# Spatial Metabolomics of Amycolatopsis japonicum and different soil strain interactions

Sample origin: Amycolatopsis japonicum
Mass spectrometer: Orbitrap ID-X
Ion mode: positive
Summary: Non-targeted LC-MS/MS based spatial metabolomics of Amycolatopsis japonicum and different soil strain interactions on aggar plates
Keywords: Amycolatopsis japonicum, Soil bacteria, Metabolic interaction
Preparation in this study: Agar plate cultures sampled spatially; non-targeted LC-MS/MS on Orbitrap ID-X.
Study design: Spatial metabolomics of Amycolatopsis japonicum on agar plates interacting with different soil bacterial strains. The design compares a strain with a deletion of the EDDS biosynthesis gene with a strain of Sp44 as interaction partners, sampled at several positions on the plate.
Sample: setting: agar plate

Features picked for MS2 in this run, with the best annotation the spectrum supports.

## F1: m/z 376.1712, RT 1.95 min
72.0805 [100] <C4H10N+>; 84.0441 [86] <C4H6NO+>; 102.0548 [7] <C4H8NO2+>; 102.0910 [6] <C5H12NO+>; 118.0860 [39] <C5H12NO2+>; 130.0497 [34] <C5H8NO3+>; 137.1074 [4]; 138.0907 [6] <C8H12NO+>; 148.0603 [14] <C5H10NO4+>; 156.1017 [21] <C8H14NO2+>; 183.1131 [5] <C9H15N2O2+>; 184.0968 [39] <C9H14NO3+>; 195.0765 [5] <C9H11N2O3+>; 223.0708 [5]; 241.0820 [15] <C10H13N2O5+>; 259.0927 [8] <C10H15N2O6+>; 312.1556 [6] <C14H22N3O5+ (loss of CH2O2 + H2O)>; 358.1598 [6] <C15H24N3O7+ (loss of H2O)>
-> Ion C15H26N3O8+, likely [M+H]+ of C15H25N3O8; structure open. Class: Carboxylic acids and derivatives.
Possible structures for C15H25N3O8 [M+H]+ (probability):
- CC(C)C(NC(=O)CCC(NC(=O)CCC(N)C(=O)O)C(=O)O)C(=O)O (in silico) 19%
- none of these 81%

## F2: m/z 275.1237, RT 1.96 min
58.0648 [59] <C3H8N+>; 84.0441 [50] <C4H6NO+>; 104.0703 [16] <C4H10NO2+>; 124.0754 [8] <C7H10NO+>; 130.0496 [100] <C5H8NO3+>; 142.0861 [16] <C7H12NO2+>; 170.0811 [24] <C8H12NO3+>
-> Ion C11H19N2O6+, likely [M+H]+ of C11H18N2O6; structure open. Class: Carboxylic acids and derivatives.
Possible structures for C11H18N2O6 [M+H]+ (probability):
- CCC(NC(=O)CCC(NC(C)=O)C(=O)O)C(=O)O (in silico) 22%
- none of these 78%

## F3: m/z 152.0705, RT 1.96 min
55.0541 [8] <C4H7+ (loss of C4H3NO2)>; 65.0384 [6] <C5H5+ (loss of C3H5NO2)>; 67.0414 [9]; 80.0492 [8] <C5H6N+ (loss of C3H4O2)>; 81.0333 [11] <C5H5O+ (loss of C3H5NO)>; 82.0649 [100] <C5H8N+ (loss of C3H2O2)>; 83.0489 [86] <C5H7O+ (loss of C3H3NO)>; 110.0599 [33] <C6H8NO+ (loss of C2H2O)>
-> Composition C8H10NO2+; not identified further. Class: Furans.

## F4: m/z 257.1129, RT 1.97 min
56.0492 [7] <C3H6N+>; 58.0648 [100] <C3H8N+>; 84.0440 [60] <C4H6NO+>; 96.0804 [11] <C6H10N+>; 98.0597 [3]; 124.0753 [22] <C7H10NO+>; 130.0495 [84] <C5H8NO3+>; 142.0860 [30] <C7H12NO2+>; 165.1020 [5] <C9H13N2O+ (loss of C2H4O4)>; 170.0810 [27] <C8H12NO3+ (loss of C3H5NO2)>
-> Composition C11H17N2O5+; not identified further. Class: Carboxylic acids and derivatives.

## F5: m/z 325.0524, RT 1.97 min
74.0055 [9] <C2H4NS+>; 76.0212 [3] <C2H6NS+>; 116.0162 [15] <C4H6NOS+>; 120.0111 [6] <C3H6NO2S+>; 120.9951 [12] <C3H5O3S+>; 122.0267 [22] <C3H8NO2S+>; 146.0269 [8] <C5H8NO2S+>; 153.9988 [3] <C3H8NO2S2+>; 162.0217 [100] <C5H8NO3S+ from *SCC(NC(C)=O)C(=O)O>; 164.0375 [15] <C5H10NO3S+ from *SCC(NC(C)=O)C(=O)O>; 177.9991 [5] <C5H8NO2S2+>
-> C10H16N2O6S2, seen as [M+H]+. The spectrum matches N,N'-Diacetyl-L-cystine, CC(=O)NC(CSSCC(NC(C)=O)C(=O)O)C(=O)O (MSI level 2). Class: Carboxylic acids and derivatives.

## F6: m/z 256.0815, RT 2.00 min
84.0442 [32] <C4H6NO+>; 85.0282 [35] <C4H5O2+>; 97.0521 [16]; 98.0598 [27] <C5H8NO+>; 108.0806 [25] <C7H10N+>; 120.0807 [32] <C8H10N+>; 122.0599 [16] <C7H8NO+>; 126.0547 [37] <C6H8NO2+>; 136.0392 [30] <C7H6NO2+>; 136.0757 [100] <C8H10NO+>; 146.0963 [36]; 154.0498 [15] <C7H8NO3+>; 164.0705 [59] <C9H10NO2+ (loss of C2H4O4)>; 164.1068 [28]; 167.0339 [31] <C8H7O4+ (loss of C3H7NO2)>; 182.0812 [28] <C9H12NO3+ (loss of C2H2O3)>; 210.0763 [41] <C10H12NO4+ (loss of CH2O2)>; 228.0870 [16] <C10H14NO5+ (loss of CO)>
-> Composition C11H14NO6+; not identified further. Class: Carboxylic acids and derivatives.

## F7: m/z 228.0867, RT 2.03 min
68.0491 [6] <C4H6N+>; 81.0330 [9] <C5H5O+>; 81.0694 [6] <C6H9+>; 84.0440 [25] <C4H6NO+>; 85.0280 [26] <C4H5O2+>; 91.0538 [7] <C7H7+>; 94.0647 [7] <C6H8N+>; 96.0439 [10] <C5H6NO+>; 97.0518 [31]; 98.0597 [32] <C5H8NO+>; 105.0696 [6] <C8H9+>; 108.0804 [44] <C7H10N+>; 122.0598 [14] <C7H8NO+>; 133.1009 [9]; 136.0754 [100] <C8H10NO+ (loss of C2H4O4)>; 164.0704 [24] <C9H10NO2+ (loss of CH2O2 + H2O)>; 182.0810 [28] <C9H12NO3+ (loss of CH2O2)>; 228.0867 [11] <C10H14NO5+ precursor>
-> Composition C10H14NO5+; not identified further. Class: Carboxylic acids and derivatives.

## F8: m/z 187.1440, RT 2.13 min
55.9342 [9]; 60.0441 [7] <C2H6NO+>; 69.0695 [11] <C5H9+>; 70.0648 [6]; 72.0440 [3] <C3H6NO+>; 72.9368 [11]; 86.0961 [100] <C5H12N+>; 88.0212 [9]; 90.9474 [5]; 113.9634 [15]; 128.1067 [35] <C7H14NO+ (loss of C2H5NO)>; 145.1333 [27] <C7H17N2O+ (loss of C2H2O)>
-> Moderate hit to N-(5-acetamidopentyl)acetamide, C(CCCCNC(C)=O)NC(C)=O; C9H18N2O2 as [M+H]+. The formula is firmer than the structure. Belongs to Organic acids and derivatives / Carboxylic acids and derivatives.

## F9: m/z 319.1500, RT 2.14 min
68.0495 [12] <C4H6N+>; 72.0807 [100] <C4H10N+>; 84.0443 [31] <C4H6NO+>; 90.0548 [3]; 96.0444 [15] <C5H6NO+>; 98.0600 [16] <C5H8NO+>; 114.0550 [53] <C5H8NO2+>; 118.0863 [35] <C5H12NO2+>; 128.0705 [13] <C6H10NO2+>; 130.0500 [3]; 142.0499 [54] <C6H8NO3+>; 156.0655 [31] <C7H10NO3+>; 156.1020 [8] <C8H14NO2+>; 170.0449 [5] <C7H8NO4+>; 184.0969 [52] <C9H14NO3+>; 202.0711 [5] <C8H12NO5+>; 230.1025 [16] <C10H16NO5+ (loss of C3H7NO2)>
-> Ion C13H23N2O7+, likely [M+H]+ of C13H22N2O7; structure open. Class: Carboxylic acids and derivatives.

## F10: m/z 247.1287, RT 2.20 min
55.0544 [7] <C4H7+>; 69.0700 [11] <C5H9+>; 70.0287 [8] <C3H4NO+>; 72.0809 [67] <C4H10N+>; 84.0446 [41] <C4H6NO+>; 85.0396 [6] <C3H5N2O+>; 86.0967 [100] <C5H12N+>; 88.0396 [48] <C3H6NO2+>; 98.0242 [6] <C4H4NO2+>; 110.0241 [19] <C5H4NO2+>; 113.1078 [12] <C6H13N2+>; 118.0867 [10] <C5H12NO2+>; 132.1028 [26]; 141.1027 [13] <C7H13N2O+>; 156.1025 [8] <C8H14NO2+ (loss of C2H5NO3)>; 162.1284 [7]; 166.0866 [12] <C9H12NO2+ (loss of CH7NO3)>; 201.1241 [10] <C9H17N2O3+ (loss of CH2O2)>
-> Composition C10H19N2O5+; not identified further. Class: Carboxylic acids and derivatives.

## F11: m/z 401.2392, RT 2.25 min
84.0804 [48] <C5H10N+>; 126.0910 [100] <C7H12NO+>; 189.1232 [40] <C8H17N2O3+>; 213.1234 [14] <C10H17N2O3+>
-> Ion C18H33N4O6+, likely [M+H]+ of C18H32N4O6; structure open. Class: Carboxylic acids and derivatives.
Possible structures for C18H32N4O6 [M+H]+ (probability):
- CC(=O)NCCCCC(NC(=O)C(CCCCNC(C)=O)NC(C)=O)C(=O)O 43%
- none of these 57%

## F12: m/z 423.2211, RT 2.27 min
165.0997 [19] <C7H14N2NaO+>; 166.0834 [24] <C7H13NNaO2+>; 211.1052 [39] <C8H16N2NaO3+>; 212.0924 [3]; 234.1211 [5] <C10H17N3NaO2+>; 235.1054 [15] <C10H16N2NaO3+>; 253.1156 [100] <C10H18N2NaO4+>; 423.2219 [28] <C18H32N4NaO6+ precursor>
-> Ion C18H32N4NaO6+, likely [M+Na]+ of C18H32N4O6; structure open.
Possible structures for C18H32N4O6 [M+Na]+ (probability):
- CC(=O)NCCCCC(NC(=O)C(CCCCNC(C)=O)NC(C)=O)C(=O)O 45%
- none of these 55%

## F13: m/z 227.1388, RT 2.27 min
68.0492 [23] <C4H6N+>; 70.0649 [8] <C4H8N+>; 72.0441 [3]; 84.0805 [100] <C5H10N+>; 86.0598 [38] <C4H8NO+>; 86.0961 [53] <C5H12N+>; 96.0443 [3]; 110.0598 [5] <C6H8NO+>; 114.0547 [11] <C5H8NO2+>; 114.0910 [3]; 140.1069 [8] <C8H14NO+ (loss of C3H5NO2)>; 140.9862 [4]; 152.9867 [5]; 153.1385 [4]; 227.1395 [7] <C11H19N2O3+ precursor>
-> Ion C11H19N2O3+, likely [M+H]+ of C11H18N2O3; structure open. Class: Carboxylic acids and derivatives.
Possible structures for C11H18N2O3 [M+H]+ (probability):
- CC(C)CC1NC(=O)C2C(O)CCN2C1=O 34%
- cyclo(L-Leu-L-4-Hyp), CC(C)CC1NC(=O)C2CC(O)CN2C1=O 10%
- CC(C)CC1N=C(O)C2CCC(O)N2C1=O 4%
- CCC(C)C1NC(=O)C2C(O)CCN2C1=O 4%
- none of these 48%

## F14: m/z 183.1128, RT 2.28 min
57.0332 [10] <C3H5O+>; 70.0648 [6] <C4H8N+>; 72.9368 [4]; 80.0491 [5] <C5H6N+>; 96.0679 [9]; 108.0679 [19] <C6H8N2+•>; 109.0757 [100] <C6H9N2+ (loss of C3H6O2)>; 113.9635 [8]; 120.0805 [6] <C8H10N+ (loss of CH5NO2)>; 121.0758 [29] <C7H9N2+ (loss of C2H6O2)>; 122.0837 [8]; 132.0680 [21] <C8H8N2+•>; 135.0915 [7] <C8H11N2+ (loss of CH4O2)>; 137.1073 [9] <C8H13N2+ (loss of CH2O2)>; 145.0759 [12]; 147.0916 [45] <C9H11N2+ (loss of 2 H2O)>; 165.1022 [40] <C9H13N2O+ (loss of H2O)>; 183.1131 [8] <C9H15N2O2+ precursor>
-> Ion C9H15N2O2+, likely [M+H]+ of C9H14N2O2; structure open.

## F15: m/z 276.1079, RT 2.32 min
57.0333 [8] <C3H5O+>; 84.0441 [62] <C4H6NO+>; 85.0281 [30] <C4H5O2+>; 86.0597 [10] <C4H8NO+>; 96.0440 [17] <C5H6NO+>; 101.0593 [7] <C5H9O2+>; 110.0598 [7] <C6H8NO+>; 114.0546 [11] <C5H8NO2+>; 124.0755 [12] <C7H10NO+>; 128.0703 [9] <C6H10NO2+>; 146.0810 [15] <C6H12NO3+>; 152.0704 [100] <C8H10NO2+>; 154.0860 [7] <C8H12NO2+>; 170.0813 [14] <C8H12NO3+>; 180.0657 [20] <C9H10NO3+ (loss of C2H8O4)>; 198.0761 [22] <C9H12NO4+ (loss of C2H6O3)>; 212.0922 [12] <C10H14NO4+ (loss of CH2O2 + H2O)>; 230.1026 [8] <C10H16NO5+ (loss of CH2O2)>
-> Composition C11H18NO7+; not identified further. Class: Carboxylic acids and derivatives.

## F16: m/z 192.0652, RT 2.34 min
79.0539 [4]; 80.0491 [8] <C5H6N+>; 91.0538 [5] <C7H7+>; 93.0695 [5] <C7H9+ (loss of C3HNO3)>; 103.0538 [6] <C8H7+ (loss of C2H3NO3)>; 106.0648 [7] <C7H8N+ (loss of C3H2O3)>; 117.0570 [10]; 118.0648 [43] <C8H8N+ (loss of C2H2O3)>; 120.0804 [32] <C8H10N+ (loss of C2O3)>; 124.0390 [4] <C6H6NO2+ (loss of C4H4O)>; 130.0648 [27] <C9H8N+ (loss of CH2O3)>; 133.0520 [14] <C8H7NO+•>; 136.0755 [4]; 146.0598 [59] <C9H8NO+ (loss of CH2O2)>; 147.0676 [55] <C9H9NO+•>; 148.0754 [100] <C9H10NO+ (loss of CO2)>; 192.0653 [69] <C10H10NO3+ precursor>
-> Composition C10H10NO3+; not identified further.

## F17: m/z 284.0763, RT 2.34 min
57.0333 [13] <C3H5O+>; 70.0648 [15] <C4H8N+>; 80.0491 [15] <C5H6N+>; 84.0441 [41] <C4H6NO+>; 85.0280 [83] <C4H5O2+>; 108.0441 [34] <C6H6NO+>; 130.0495 [23] <C5H8NO3+>; 130.0648 [29] <C9H8N+>; 136.0389 [13] <C7H6NO2+>; 136.0756 [15] <C8H10NO+>; 137.0226 [15] <C7H5O3+>; 146.0596 [13] <C9H8NO+>; 154.0496 [21] <C7H8NO3+>; 154.0860 [100] <C8H12NO2+>; 164.0702 [43] <C9H10NO2+>; 174.0551 [14] <C10H8NO2+>; 192.0654 [35] <C10H10NO3+ (loss of C2H4O4)>; 238.0706 [21] <C11H12NO5+ (loss of CH2O2)>
-> Composition C12H14NO7+; not identified further.

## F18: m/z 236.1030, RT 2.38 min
80.0492 [9] <C5H6N+>; 84.0442 [4]; 86.0598 [16] <C4H8NO+>; 87.0438 [4]; 87.0631 [5]; 88.0642 [4]; 107.0601 [18] <C6H7N2+>; 109.0757 [100] <C6H9N2+>; 125.0707 [39] <C6H9N2O+>; 162.1023 [8] <C9H12N3+ (loss of C2H2O3)>; 190.0975 [17] <C10H12N3O+ (loss of CH2O2)>; 236.1031 [16] <C11H14N3O3+ precursor>
-> Ion C11H14N3O3+, likely [M+H]+ of C11H13N3O3; structure open.
Possible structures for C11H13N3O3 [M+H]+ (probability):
- Cc1cnc(CN2C(=O)CCC2C(=O)O)cn1 (in silico) 14%
- Cc1nccnc1CN1C(=O)CCC1C(=O)O (in silico) 3%
- none of these 83%

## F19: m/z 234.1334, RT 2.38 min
57.0697 [4] <C4H9+>; 67.0540 [5] <C5H7+>; 69.0332 [9] <C4H5O+>; 85.0645 [4] <C5H9O+>; 86.0598 [100] <C4H8NO+>; 87.0438 [27] <C4H7O2+ from *CCCC(=O)O>; 95.0489 [4] <C6H7O+>; 104.0704 [22] <C4H10NO2+ from *NCCCC(=O)O>; 130.0497 [11] <C5H8NO3+ from *C(=O)NCCCC(=O)O>
-> Hopantenic acid, C10H19NO5, [M+H]+, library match (level 2). SMILES CC(C)(CO)C(O)C(=O)NCCCC(=O)O. Class: Organic acids and derivatives > Carboxylic acids and derivatives.

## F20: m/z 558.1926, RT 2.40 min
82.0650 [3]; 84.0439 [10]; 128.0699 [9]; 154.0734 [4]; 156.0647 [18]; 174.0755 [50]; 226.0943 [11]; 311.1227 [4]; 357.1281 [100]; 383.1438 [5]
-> Not annotated.

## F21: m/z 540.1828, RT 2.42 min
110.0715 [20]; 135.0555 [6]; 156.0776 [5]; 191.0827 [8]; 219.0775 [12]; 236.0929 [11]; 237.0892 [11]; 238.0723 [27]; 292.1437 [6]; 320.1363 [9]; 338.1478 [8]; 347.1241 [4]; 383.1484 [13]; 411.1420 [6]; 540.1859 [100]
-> No confident match or formula.

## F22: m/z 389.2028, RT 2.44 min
69.0698 [6] <C5H9+>; 84.0446 [100] <C4H6NO+>; 86.0967 [92] <C5H12N+>; 129.0664 [19] <C5H9N2O2+>; 130.0504 [43] <C5H8NO3+>; 132.1026 [39] <C6H14NO2+>; 147.0772 [14] <C5H11N2O3+>; 151.1237 [7] <C9H15N2+>; 170.1185 [31]; 195.0778 [7]; 197.1296 [12]; 198.1136 [48]; 213.0887 [7]; 223.0731 [16]; 240.0995 [10]; 241.0835 [33] <C13H11N3O2+•>; 258.1102 [24]; 371.1942 [15]
-> Ion C16H29N4O7+, likely [M+H]+ of C16H28N4O7; structure open.
Possible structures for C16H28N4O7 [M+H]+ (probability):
- Glu-Gln-Leu, CC(C)CC(NC(=O)C(CCC(N)=O)NC(=O)C(N)CCC(=O)O)C(=O)O 13%
- none of these 87%

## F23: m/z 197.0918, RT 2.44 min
55.0540 [4] <C4H7+>; 70.0648 [34] <C4H8N+>; 72.0805 [22] <C4H10N+>; 83.0600 [4]; 84.0442 [6] <C4H6NO+>; 98.0597 [8] <C5H8NO+ (loss of C4H5NO2)>; 108.0679 [37] <C6H8N2+•>; 109.0757 [83] <C6H9N2+ (loss of C3H4O3)>; 123.0914 [4] <C7H11N2+ (loss of C2H2O3)>; 124.1120 [4]; 125.0708 [3]; 132.9581 [4]; 133.0760 [16] <C8H9N2+ (loss of CH2O2 + H2O)>; 135.0915 [9] <C8H11N2+ (loss of CH2O3)>; 151.0864 [100] <C8H11N2O+ (loss of CH2O2)>; 161.0708 [11] <C9H9N2O+ (loss of 2 H2O)>; 197.0921 [10] <C9H13N2O3+ precursor>
-> Ion C9H13N2O3+, likely [M+H]+ of C9H12N2O3; structure open. Class: Diazines.
Possible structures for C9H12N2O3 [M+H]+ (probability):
- 2-hydroxy-2-methyl-3-(5-methylpyrazin-2-yl)propanoic acid, Cc1cnc(CC(C)(O)C(=O)O)cn1 11%
- none of these 89%

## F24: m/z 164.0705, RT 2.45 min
55.9341 [3]; 67.0538 [2] <C5H7+ (loss of C4H3NO2)>; 68.0491 [5] <C4H6N+ (loss of C5H4O2)>; 72.9368 [2]; 79.0539 [3] <C6H7+ (loss of C3H3NO2)>; 80.0491 [3] <C5H6N+ (loss of C4H4O2)>; 90.9473 [3]; 91.0538 [4] <C7H7+ (loss of C2H3NO2)>; 93.0570 [4] <C6H7N+•>; 94.0648 [5] <C6H8N+ (loss of C3H2O2)>; 95.0488 [2] <C6H7O+ (loss of C3H3NO)>; 107.0487 [2] <C7H7O+ (loss of C2H3NO)>; 108.0804 [8] <C7H10N+ (loss of C2O2)>; 122.0597 [20] <C7H8NO+ (loss of C2H2O)>; 136.0755 [22] <C8H10NO+ (loss of CO)>; 140.0702 [2]; 146.0962 [2]; 164.0704 [100] <C9H10NO2+ precursor>
-> Composition C9H10NO2+; not identified further.

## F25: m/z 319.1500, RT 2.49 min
68.0493 [9] <C4H6N+>; 69.0697 [11] <C5H9+>; 84.0442 [20] <C4H6NO+>; 86.0962 [100] <C5H12N+>; 96.0443 [9] <C5H6NO+>; 114.0549 [40] <C5H8NO2+>; 130.0498 [13] <C5H8NO3+>; 132.1018 [33] <C6H14NO2+>; 142.0498 [38] <C6H8NO3+>; 170.1177 [4]; 198.1124 [19] <C10H16NO3+>; 244.1182 [8] <C11H18NO5+ (loss of C2H5NO2)>
-> Ion C13H23N2O7+, likely [M+H]+ of C13H22N2O7; structure open. Class: Carboxylic acids and derivatives.

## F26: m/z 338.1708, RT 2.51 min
135.0913 [9] <C8H11N2+>; 173.1071 [27] <C11H13N2+>; 191.1174 [100] <C11H15N2O+>; 209.1281 [41] <C11H17N2O2+>; 320.1597 [6] <C16H22N3O4+ (loss of H2O)>; 338.1709 [11] <C16H24N3O5+ precursor>
-> Composition C16H24N3O5+; not identified further. Class: Carboxylic acids and derivatives.

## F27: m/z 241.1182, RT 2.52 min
55.0541 [6] <C4H7+>; 58.0649 [9] <C3H8N+>; 70.0650 [7] <C4H8N+>; 82.0652 [7] <C5H8N+>; 84.0441 [23] <C4H6NO+>; 84.0805 [26] <C5H10N+>; 85.0280 [5] <C4H5O2+>; 96.0805 [10] <C6H10N+>; 110.0599 [7] <C6H8NO+>; 124.0755 [65] <C7H10NO+>; 153.1021 [100] <C8H13N2O+ (loss of C3H4O3)>; 156.0653 [9] <C7H10NO3+ (loss of C4H7NO)>; 177.1026 [6] <C10H13N2O+ (loss of CH2O2 + H2O)>; 179.0814 [10] <C9H11N2O2+ (loss of C2H6O2)>; 195.1124 [7] <C10H15N2O2+ (loss of CH2O2)>; 197.0922 [33] <C9H13N2O3+ (loss of C2H4O)>; 223.1082 [31] <C11H15N2O3+ (loss of H2O)>; 241.1198 [6] <C11H17N2O4+ precursor>
-> Ion C11H17N2O4+, likely [M+H]+ of C11H16N2O4; structure open.
Possible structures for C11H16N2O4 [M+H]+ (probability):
- Matsudipeptide A, CC1OOC(C)N2C(=O)C3CCCN3C(=O)C12 31%
- CC1(C)C(=O)N(CC2CO2)C(=O)N1CC1CO1 18%
- none of these 51%

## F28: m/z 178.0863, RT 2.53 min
55.9343 [8]; 91.0540 [100] <C7H7+ (loss of C3H5NO2)>; 118.0649 [4]; 119.0490 [37] <C8H7O+ (loss of C2H5NO)>; 136.0757 [85] <C8H10NO+ (loss of C2H2O)>
-> Composition C10H12NO2+; not identified further.

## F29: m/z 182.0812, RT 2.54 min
55.0540 [3]; 80.0491 [4]; 91.0539 [100] <C7H7+ benzyl/tropylium>; 94.0649 [3]; 95.0489 [46] <C6H7O+ from *c1ccc(O)cc1>; 103.0541 [3] <C8H7+ (loss of CH5NO3)>; 107.0488 [3] <C7H7O+ hydroxybenzyl>; 108.0806 [3]; 109.0645 [4] <C7H9O+ from *Cc1ccc(O)cc1>; 118.0650 [4] <C8H8N+ (loss of CH2O2 + H2O)>; 119.0489 [74] <C8H7O+ (loss of CH5NO2)>; 123.0438 [80] <C7H7O2+ (loss of C2H5NO)>; 136.0755 [100] <C8H10NO+ tyrosine immonium>; 147.0439 [13] <C9H7O2+ (loss of H2O + NH3)>; 165.0544 [8] <C9H9O3+ (loss of NH3)>
-> Putatively Tyrosine (C9H11NO3, [M+H]+): NC(Cc1ccc(O)cc1)C(=O)O. Class: Organic acids and derivatives > Carboxylic acids and derivatives.
